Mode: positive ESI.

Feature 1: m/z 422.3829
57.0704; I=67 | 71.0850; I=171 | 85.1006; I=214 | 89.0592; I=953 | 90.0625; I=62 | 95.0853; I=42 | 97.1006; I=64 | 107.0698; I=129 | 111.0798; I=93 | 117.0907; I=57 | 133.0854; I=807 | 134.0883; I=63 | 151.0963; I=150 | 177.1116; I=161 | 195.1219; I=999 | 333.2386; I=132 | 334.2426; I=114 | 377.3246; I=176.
Ion C23H52NO5+, likely [M+NH4]+ of C23H48O5; structure open. Estimated probability 0.93. It comes off at 625 s.
Chance of each structure for C23H48O5 [M+NH4]+: 2-[2-[2-(2-pentadecoxyethoxy)ethoxy]ethoxy]ethanol, CCCCCCCCCCCCCCCOCCOCCOCCOCCO 0.26; CCCCCCCCCCCC(C)CCOCCOCCOCCOCCO (in silico) 0.03; something else 0.71
Peaks: 57.0704 = C4H9+; 71.0850 = C5H11+; 85.1006 = C6H13+; 95.0853 = C7H11+; 97.1006 = C7H13+; 107.0698 = C4H11O3+; 111.0798 = C7H11O+; 117.0907 = C6H13O2+; 151.0963 = C6H15O4+; 195.1219 = C8H19O5+; 377.3246 = C21H45O5+ loss of C2H7N

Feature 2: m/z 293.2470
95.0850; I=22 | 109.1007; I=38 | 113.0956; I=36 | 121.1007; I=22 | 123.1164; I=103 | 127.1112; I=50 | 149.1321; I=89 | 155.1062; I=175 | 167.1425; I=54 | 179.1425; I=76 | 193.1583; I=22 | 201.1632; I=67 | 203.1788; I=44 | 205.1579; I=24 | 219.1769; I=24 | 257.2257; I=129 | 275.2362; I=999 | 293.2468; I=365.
Ion C19H33O2+, likely [M+H]+ of C19H32O2; structure open. Estimated probability 0.90. It comes off at 610 s.
Peaks: 123.1164 = C9H15+; 127.1112 = C8H15O+; 149.1321 = C11H17+; 155.1062 = C9H15O2+; 167.1425 = C11H19O+; 179.1425 = C12H19O+; 203.1788 = C15H23+ loss of C4H10O2; 257.2257 = C19H29+ loss of 2 H2O; 275.2362 = C19H31O+ loss of H2O; 293.2468 = C19H33O2+ (precursor)

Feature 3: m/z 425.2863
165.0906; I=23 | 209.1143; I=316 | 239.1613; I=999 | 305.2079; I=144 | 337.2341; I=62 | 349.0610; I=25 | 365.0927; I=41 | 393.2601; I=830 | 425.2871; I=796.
Ion C22H42NaO6+, likely [M+Na]+ of C22H42O6; structure open. Estimated probability 0.95. It comes off at 602 s.
Peaks: 209.1143 = C10H18NaO3+; 239.1613 = C12H24NaO3+; 305.2079 = C17H30NaO3+; 337.2341 = C18H34NaO4+ loss of C4H8O2; 393.2601 = C21H38NaO5+ loss of CH4O; 425.2871 = C22H42NaO6+ (precursor)

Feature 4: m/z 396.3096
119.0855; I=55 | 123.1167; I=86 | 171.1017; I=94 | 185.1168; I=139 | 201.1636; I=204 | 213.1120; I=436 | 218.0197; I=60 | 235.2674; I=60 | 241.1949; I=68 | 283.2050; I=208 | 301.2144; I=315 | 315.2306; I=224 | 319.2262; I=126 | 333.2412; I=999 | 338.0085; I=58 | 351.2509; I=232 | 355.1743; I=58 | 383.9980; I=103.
Ion formula probably C23H42NO4+. Estimated probability 0.81. It comes off at 597 s.
Peaks: 119.0855 = C9H11+; 123.1167 = C9H15+; 171.1017 = C9H15O3+; 185.1168 = C10H17O3+; 201.1636 = C15H21+; 213.1120 = C11H17O4+; 283.2050 = C20H27O+; 301.2144 = C20H29O2+ loss of C3H13NO2; 315.2306 = C21H31O2+ loss of C2H11NO2; 319.2262 = C20H31O3+ loss of C3H11NO; 333.2412 = C21H33O3+ loss of C2H9NO; 351.2509 = C21H35O4+ loss of C2H7N

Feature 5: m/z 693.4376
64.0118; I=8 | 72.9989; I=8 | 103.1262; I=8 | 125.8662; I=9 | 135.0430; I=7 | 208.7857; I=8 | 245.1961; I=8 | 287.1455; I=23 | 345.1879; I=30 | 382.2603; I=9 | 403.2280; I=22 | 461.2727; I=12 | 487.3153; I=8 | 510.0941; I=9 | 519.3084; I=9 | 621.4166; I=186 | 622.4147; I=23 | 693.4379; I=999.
Ion C33H66NaO13+, likely [M+Na]+ of C33H66O13; structure open. Another ion of the same compound would help confirm this. Estimated probability 0.91. It comes off at 521 s.
Peaks: 135.0430 = C8H7O2+; 287.1455 = C12H24NaO6+; 345.1879 = C15H30NaO7+; 403.2280 = C18H36NaO8+; 621.4166 = C30H62NaO11+ loss of C3H4O2; 693.4379 = C33H66NaO13+ (precursor)

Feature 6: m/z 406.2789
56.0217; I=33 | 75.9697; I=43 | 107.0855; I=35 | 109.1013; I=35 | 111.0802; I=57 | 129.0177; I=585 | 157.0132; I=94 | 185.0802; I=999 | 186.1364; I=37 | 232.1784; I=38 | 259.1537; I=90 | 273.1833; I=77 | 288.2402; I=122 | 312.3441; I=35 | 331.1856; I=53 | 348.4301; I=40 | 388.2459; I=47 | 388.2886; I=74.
Ion C20H40NO7+, likely [M+NH4]+ of C20H36O7; structure open. Likely class: Carboxylic acids and derivatives. Estimated probability 0.95. It comes off at 582 s.
Chance of each structure for C20H36O7 [M+NH4]+: CCCCCCOC(=O)C(O)(CC(=O)OCCCC)CC(=O)OCCCC 0.28; CCCCCCOC(=O)CC(O)(CC(=O)OCCCC)C(=O)OCCCC (in silico) 0.15; tributyl 2-ethoxypropane-1,2,3-tricarboxylate, CCCCOC(=O)CC(CC(=O)OCCCC)(OCC)C(=O)OCCCC 0.04; something else 0.53
Peaks: 111.0802 = C7H11O+; 129.0177 = C5H5O4+; 157.0132 = C6H5O5+; 185.0802 = C9H13O4+; 259.1537 = C13H23O5+; 273.1833 = C18H25O2+

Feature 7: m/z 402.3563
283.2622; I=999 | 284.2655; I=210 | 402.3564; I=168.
Ion formula C23H48NO4+; adduct and structure open. Estimated probability 0.91. It comes off at 551 s.
Peaks: 283.2622 = C18H35O2+; 402.3564 = C23H48NO4+ (precursor)

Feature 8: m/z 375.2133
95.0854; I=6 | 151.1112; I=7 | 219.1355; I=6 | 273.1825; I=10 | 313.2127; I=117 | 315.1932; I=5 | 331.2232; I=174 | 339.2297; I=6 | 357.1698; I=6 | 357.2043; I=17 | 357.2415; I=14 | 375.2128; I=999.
Ion C20H32NaO5+, likely [M+Na]+ of C20H32O5; structure open. Estimated probability 0.95. It comes off at 527 s.
Chance of each structure for C20H32O5 [M+Na]+: Neorustmicin D, CCC1OC(=O)C(C)C(O)C(=O)CC(C)=CC(C)C(O)C(C)=CC1C 0.16; Narbonolide, CCC1OC(=O)C(C)C(=O)C(C)C(O)C(C)CC(C)C(=O)C=CC1C 0.08; Neorustmicin C, CCC1OC(=O)C(C)C(O)C(C)=CC(=O)CC(C)C(O)C(C)=CC1C 0.07; something else 0.69
Peaks: 151.1112 = C10H15O+; 273.1825 = C16H26NaO2+; 313.2127 = C19H30NaO2+ loss of CH2O3; 331.2232 = C19H32NaO3+ loss of CO2; 375.2128 = C20H32NaO5+ (precursor)

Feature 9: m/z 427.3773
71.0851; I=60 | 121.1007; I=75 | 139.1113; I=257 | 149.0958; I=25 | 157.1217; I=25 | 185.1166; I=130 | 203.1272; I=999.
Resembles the [M+H]+ spectrum of Di(2-ethylhexyl) adipate (CCCCC(CC)COC(=O)CCCCC(=O)OCC(CC)CCCC, m/z 371.3156); the precursor differs by +C4H8. So [M+H]+ of C26H50O4. The link is tentative. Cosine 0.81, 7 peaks. It comes off at 721 s.
Peaks: 71.0851 = C5H11+; 157.1217 = C9H17O2+; 185.1166 = C10H17O3+; 203.1272 = C10H19O4+

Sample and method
Source given for the study: environmental samples
Mass spectrometer: LTQ Orbitrap Elite
Material: sea spray aerosol on filter
Title: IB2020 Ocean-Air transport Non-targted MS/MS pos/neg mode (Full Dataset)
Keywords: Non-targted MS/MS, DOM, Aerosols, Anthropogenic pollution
